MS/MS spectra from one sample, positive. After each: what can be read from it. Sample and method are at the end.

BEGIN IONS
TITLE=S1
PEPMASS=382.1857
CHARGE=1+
157.1012 11 C12H13+
171.1168 12 C13H15+
215.1071 12 C14H15O2+
229.1229 11 C15H17O2+
241.1226 18 C16H17O2+
255.1381 25 C17H19O2+
257.1540 16 C17H21O2+
259.1333 12 C16H19O3+
273.1123 11 C16H17O4+
273.1487 18 C17H21O3+
283.1331 28 C18H19O3+ (CH9NO4 lost)
285.1490 13 C18H21O3+ (CH7NO4 lost)
287.1280 15 C17H19O4+ (C2H9NO3 lost)
301.1077 14 C17H17O5+ (C2H11NO2 lost)
301.1438 56 C18H21O4+ (CH7NO3 lost)
305.1393 13 C17H21O5+ (C2H7NO2 lost)
311.1280 14 C19H19O4+ (H9NO3 lost)
319.1182 16 C17H19O6+ (C2H9NO lost)
319.1544 42 C18H23O5+ (CH5NO2 lost)
329.1385 52 C19H21O5+ (2 H2O + NH3 lost)
329.1755 17
347.1118 24
347.1494 100 C19H23O6+ (H2O + NH3 lost)
347.1864 19
364.1771 13
365.1221 22
365.1600 84 C19H25O7+ (NH3 lost)
382.1858 27 precursor
END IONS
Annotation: Ion formula C19H28NO7+; adduct and structure open. (p = 1.00). tR 324 s.

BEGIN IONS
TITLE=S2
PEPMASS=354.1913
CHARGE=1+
171.1169 9 C13H15+
173.0962 13 C12H13O+
175.1117 14 C12H15O+
187.1117 10 C13H15O+
213.1275 11 C15H17O+
231.1382 11 C15H19O2+
241.1224 10 C16H17O2+
245.1178 9 C15H17O3+
245.1541 9 C16H21O2+
255.1382 22 C17H19O2+ (CH9NO4 lost)
257.1536 12 C17H21O2+ (CH7NO4 lost)
259.1332 18 C16H19O3+ (C2H9NO3 lost)
273.1130 12 C16H17O4+ (C2H11NO2 lost)
273.1489 30 C17H21O3+ (CH7NO3 lost)
275.1646 20 C17H23O3+ (CH5NO3 lost)
277.1438 9 C16H21O4+ (C2H7NO2 lost)
283.1332 15 C18H19O3+ (H9NO3 lost)
291.1230 16 C16H19O5+ (C2H9NO lost)
291.1593 18 C17H23O4+ (CH5NO2 lost)
301.1079 9
301.1438 38 C18H21O4+ (2 H2O + NH3 lost)
319.1180 24
319.1544 55 C18H23O5+ (H2O + NH3 lost)
336.1462 13
336.1825 8
337.1283 28
337.1652 100 C18H25O6+ (NH3 lost)
354.1930 19 precursor
END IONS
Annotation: Ion formula C18H28NO6+; adduct and structure open. (p = 1.00). tR 326 s.

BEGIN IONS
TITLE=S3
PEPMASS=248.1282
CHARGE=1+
129.0699 6 C10H9+
141.0699 12 C11H9+
143.0856 43 C11H11+
157.1013 10 C12H13+ (C2H5NO3 lost)
167.0857 49 C13H11+ (CH7NO3 lost)
185.0962 100 C13H13O+ (CH5NO2 lost)
202.1227 63 C13H16NO+ (CH2O2 lost)
203.1067 35 C13H15O2+ (CH3NO lost)
213.0913 5 C14H13O2+ (H2O + NH3 lost)
230.1176 3
231.1018 38 C14H15O3+ (NH3 lost)
248.1283 12 precursor
END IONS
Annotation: C14H18NO3+; most likely C14H17NO3 as [M+H]+. No structure assigned. (p = 0.88). tR 326 s.

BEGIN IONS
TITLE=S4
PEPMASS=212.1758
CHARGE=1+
152.1436 42 C10H18N+ (CH4N2O lost)
170.1541 100 C10H20NO+ (CH2N2 lost)
212.1760 80 precursor
END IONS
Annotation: C11H22N3O+; most likely C11H21N3O as [M+H]+. No structure assigned. (p = 0.82). tR 327 s.

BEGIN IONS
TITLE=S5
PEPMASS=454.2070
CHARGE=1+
241.1227 17 C16H17O2+
253.1232 18
285.1491 18 C18H21O3+
299.1283 19
309.1487 21 C20H21O3+
311.1646 18 C20H23O3+
313.1439 30 C19H21O4+
327.1226 18 C19H19O5+
327.1595 34 C20H23O4+
331.1552 18 C19H23O5+
337.1434 22 C21H21O4+
341.1388 21 C20H21O5+
345.1330 18 C19H21O6+
345.1707 19 C20H25O5+
355.1544 55 C21H23O5+ (CH9NO4 lost)
359.1497 27 C20H23O6+ (C2H9NO3 lost)
373.1269 27
373.1650 62 C21H25O6+ (CH7NO3 lost)
377.1618 18
383.1490 33 C22H23O6+ (H9NO3 lost)
391.1381 27 C20H23O8+ (C2H9NO lost)
391.1764 33 C21H27O7+ (CH5NO2 lost)
401.1599 75 C22H25O7+ (2 H2O + NH3 lost)
401.1989 17
419.1283 28
419.1710 100 C22H27O8+ (H2O + NH3 lost)
437.1382 20
437.1888 52
END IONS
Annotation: C22H32NO9+; most likely C22H28O9 as [M+NH4]+. No structure assigned. Likely class: Prenol lipids. (p = 0.96). tR 327 s.

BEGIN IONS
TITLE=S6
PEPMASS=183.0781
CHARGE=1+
98.9842 100 H4O4P+ (C6H12 lost)
127.0155 37 C2H8O4P+ (C4H8 lost)
155.0469 12 C4H12O4P+ (C2H4 lost)
END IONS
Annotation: Best structure, with high confidence: Triethyl phosphate, CCOP(=O)(OCC)OCC (C6H15O4P, [M+H]+). Likely class: Organic phosphoric acids and derivatives. (p = 0.98). tR 329 s.
Structure candidates for C6H15O4P [M+H]+, most likely first: Triethyl phosphate, CCOP(=O)(OCC)OCC: 0.98; not listed: 0.02

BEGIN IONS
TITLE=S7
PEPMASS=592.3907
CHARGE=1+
81.0701 11 C6H9+
83.0858 2
87.0442 17 C4H7O2+
89.0598 100 C4H9O2+
99.0805 25 C6H11O+
107.0704 3
113.0962 3
131.0704 5 C6H11O3+
133.0860 85 C6H13O3+
143.1068 18 C8H15O2+
151.0967 4 C6H15O4+
177.1123 17 C8H17O4+
187.1330 9 C10H19O3+
195.1229 5 C8H19O5+
231.1594 7 C12H23O4+
239.1490 4 C10H23O6+
275.1855 2
337.2223 3
575.3647 10 C26H55O13+ (NH3 lost)
END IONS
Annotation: C26H58NO13+; most likely C26H54O13 as [M+NH4]+. No structure assigned. Likely class: Organooxygen compounds. (p = 0.99). tR 331 s.

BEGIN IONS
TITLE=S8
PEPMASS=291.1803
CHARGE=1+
83.0494 10 C5H7O+
101.0598 55 C5H9O2+
107.0856 5 C8H11+
111.0442 69 C6H7O2+
119.0855 5 C9H11+
129.0547 98 C6H9O3+
131.0856 5 C10H11+
133.1013 6 C10H13+
143.0858 6 C11H11+
145.1012 8 C11H13+
147.0653 100 C6H11O4+
157.1014 8 C12H13+
159.1170 5 C12H15+
161.0963 5 C11H13O+
171.1169 9 C13H15+
173.0961 5 C12H13O+
185.0962 6
185.1327 7
199.1118 6
201.1123 6 C10H17O4+ (C4H10O2 lost)
213.1276 6
227.1434 6
231.1358 6
245.1155 6
245.1530 10
255.1385 5
273.1147 8
273.1498 10
END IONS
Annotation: C14H27O6+; most likely C14H26O6 as [M+H]+. No structure assigned. Likely class: Fatty Acyls. (p = 0.99). tR 338 s.

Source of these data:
Source given for the study: environmental samples
MS platform: Q Exactive
Study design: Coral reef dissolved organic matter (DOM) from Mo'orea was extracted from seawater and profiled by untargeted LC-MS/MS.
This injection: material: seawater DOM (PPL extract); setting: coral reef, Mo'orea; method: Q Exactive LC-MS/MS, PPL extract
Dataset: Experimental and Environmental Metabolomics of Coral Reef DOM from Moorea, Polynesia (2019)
